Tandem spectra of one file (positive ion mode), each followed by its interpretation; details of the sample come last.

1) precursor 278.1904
58.066	39 C3H8N+ dimethyliminium;
84.081	94 C5H10N+;
91.054	362 C7H7+ benzyl/tropylium;
92.058	30;
105.070	303 C8H9+;
106.073	25;
117.070	276 C9H9+;
118.073	25;
129.070	23 C10H9+;
155.086	84 C12H11+;
178.078	24;
179.086	29 C14H11+;
191.086	133 C15H11+;
205.102	55 C16H13+ (piece *C=C1c2ccccc2CCc2ccccc21);
218.109	61 C17H14+•;
233.133	400 C18H17+;
234.136	87;
278.190	999 C20H24N+ precursor
Annotation: Putatively Amitriptyline (C20H23N, [M+H]+): CN(C)CCC=C1c2ccccc2CCc2ccccc21. Class: Benzenoids > Dibenzocycloheptenes. RT = 230 s

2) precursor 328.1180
89.060	54;
133.086	40;
264.873	38;
282.076	324 C16H12NO4+;
283.079	50;
284.092	375 C16H14NO4+;
300.087	999 C16H14NO5+;
301.090	177;
302.103	185 C16H16NO5+;
328.118	22 C18H18NO5+ precursor
Annotation: Best formula C18H17NO5 as [M+H]+; not identified further. RT = 235 s

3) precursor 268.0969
90.977	6;
184.112	42 C13H14N+;
212.107	101 C14H14NO+;
213.111	13;
240.102	12 C15H14NO2+;
268.097	999 C16H14NO3+ precursor
Annotation: Ion formula C16H14NO3+; adduct and structure open. Class: Coumarins and derivatives. Confidence 0.99. RT = 258 s.
Ranked candidates for C16H15NO4 [M+H-H2O]+: Coumarin 343, O=C(O)c1cc2cc3c4c(c2oc1=O)CCCN4CCC3 (0.30); not listed (0.70)

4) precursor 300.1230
268.097	999 C16H14NO3+;
269.100	188;
286.107	114 C16H16NO4+
Annotation: Likely formula C17H17NO4 ([M+H]+, ion C17H18NO4+). Class: Coumarins and derivatives. Confidence 0.99. RT = 261 s.
Ranked candidates for C17H17NO4 [M+H]+: COC(=O)c1cc2cc3c4c(c2oc1=O)CCCN4CCC3 (in silico) (0.20); not listed (0.80)

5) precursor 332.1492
69.070	77 C5H9+;
70.040	56;
75.092	64;
128.954	465;
145.897	74;
149.060	999 C9H9O2+;
154.955	64;
203.204	72;
239.821	69;
268.097	72 C16H14NO3+;
286.107	600 C16H16NO4+;
287.111	186;
295.227	76
Annotation: Ion formula C18H22NO5+; adduct and structure open. Confidence 0.92. RT = 262 s

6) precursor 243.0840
55.949	77;
67.055	69 C5H7+;
71.086	78;
81.070	68 C6H9+;
83.086	65;
84.053	66;
94.131	61;
95.086	118 C7H11+;
100.112	70;
106.951	113;
107.967	446;
121.101	107;
123.117	71;
211.058	124 C14H11S+;
226.081	999 C15H14S+•;
226.181	218;
227.085	206;
243.084	893 C15H15OS+ precursor
Annotation: Level 4: C15H15OS+. RT = 272 s

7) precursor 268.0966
67.023	5;
184.112	29 C13H14N+;
212.107	93 C14H14NO+;
213.111	12;
240.102	10 C15H14NO2+;
268.097	999 C16H14NO3+ precursor
Annotation: Ion formula C16H14NO3+; adduct and structure open. Class: Coumarins and derivatives. Confidence 0.99. RT = 280 s.
Ranked candidates for C16H15NO4 [M+H-H2O]+: Coumarin 343, O=C(O)c1cc2cc3c4c(c2oc1=O)CCCN4CCC3 (0.30); not listed (0.70)

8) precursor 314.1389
64.978	42;
85.065	23;
90.977	64;
91.889	25;
103.039	36;
105.034	42 C7H5O+;
149.060	340 C9H9O2+;
218.963	26;
223.870	23;
224.971	22;
231.221	21;
246.945	23;
268.097	999 C16H14NO3+;
269.100	132;
279.232	36;
286.107	397 C16H16NO4+;
287.111	51;
302.358	28
Annotation: [M+H]+ of C18H19NO4: Coumarin 314, CCOC(=O)c1cc2cc3c4c(c2oc1=O)CCCN4CCC3. Class: Coumarins and derivatives. Confidence 0.94. RT = 308 s.
Ranked candidates for C18H19NO4 [M+H]+: Coumarin 314, CCOC(=O)c1cc2cc3c4c(c2oc1=O)CCCN4CCC3 (0.94); not listed (0.06)

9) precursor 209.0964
64.978	34;
80.948	45;
84.960	257;
87.044	129;
91.054	47 C7H7+;
103.054	684 C8H7+;
104.057	39;
105.034	87 C7H5O+;
125.986	67;
131.049	999 C9H7O+;
132.053	118;
139.123	44;
143.997	47;
146.030	52;
149.060	150;
167.155	33;
175.097	77;
209.096	840 C15H13O+ precursor
Annotation: Likely formula C15H12O ([M+H]+, ion C15H13O+). Confidence 0.96. RT = 308 s.
Ranked candidates for C15H12O [M+H]+: Chalcone, O=C(C=Cc1ccccc1)c1ccccc1 (0.13); O=C1CC(c2ccccc2)c2ccccc21 (0.13); 3,3-diphenylprop-1-en-1-one, O=C=CC(c1ccccc1)c1ccccc1 (0.05); not listed (0.69)

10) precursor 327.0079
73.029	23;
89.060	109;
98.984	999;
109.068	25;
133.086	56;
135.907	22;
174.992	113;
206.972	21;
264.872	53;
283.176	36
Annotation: Ion formula C9H19Cl3O4P+; adduct and structure open. Class: Organic phosphoric acids and derivatives. Confidence 0.98. RT = 335 s.
Ranked candidates for C9H18Cl3O4P [M+H]+: Tris(1-chloro-2-propyl)phosphate, CC(CCl)OP(=O)(OC(C)CCl)OC(C)CCl (0.28); bis(1-chloropropan-2-yl) 2-chloropropyl phosphate, CC(Cl)COP(=O)(OC(C)CCl)OC(C)CCl (0.05); Tris(2-chloropropyl) phosphate, CC(Cl)COP(=O)(OCC(C)Cl)OCC(C)Cl (0.04); not listed (0.63)

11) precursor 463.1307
73.047	215;
90.977	73;
91.057	218 C4H11S+;
149.045	153;
167.055	243;
223.064	910;
224.064	110;
225.043	672;
226.043	119;
227.022	158;
266.998	60;
281.051	218 C16H11NO2S+•;
283.030	90;
285.010	186;
297.083	57 C20H10FN2+;
299.062	999 C16H13NO3S+•;
300.062	299;
355.070	122 C19H10F3N2O2+
Annotation: [M+H-2H2O]+ of C23H25F3N2O5S; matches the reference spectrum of CC1CN(c2ccc(OC(F)(F)F)cc2)CC(C)N1S(=O)(=O)c1cccc2c1CC(C(=O)O)C2. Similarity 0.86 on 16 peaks. RT = 384 s

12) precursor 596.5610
57.070	448 C4H9+;
67.055	296 C5H7+;
69.070	669 C5H9+;
71.086	324 C5H11+;
81.070	692 C6H9+;
83.086	584 C6H11+;
95.086	716 C7H11+;
97.101	522 C7H13+;
107.086	368 C8H11+;
109.101	472 C8H13+;
111.117	300 C8H15+;
121.101	638 C9H13+;
135.117	842 C10H15+;
149.133	405 C11H17+;
163.148	328 C12H19+;
247.242	999 C18H31+;
265.253	979 C18H33O+;
297.279	772 C19H37O2+
Annotation: Likely formula C37H70O4 ([M+NH4]+, ion C37H74NO4+). Class: Fatty Acyls. Confidence 0.99. RT = 467 s

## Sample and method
MS platform: Q Exactive
Study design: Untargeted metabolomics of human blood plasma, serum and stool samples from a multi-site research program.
Sample metadata: run type: standard
Study: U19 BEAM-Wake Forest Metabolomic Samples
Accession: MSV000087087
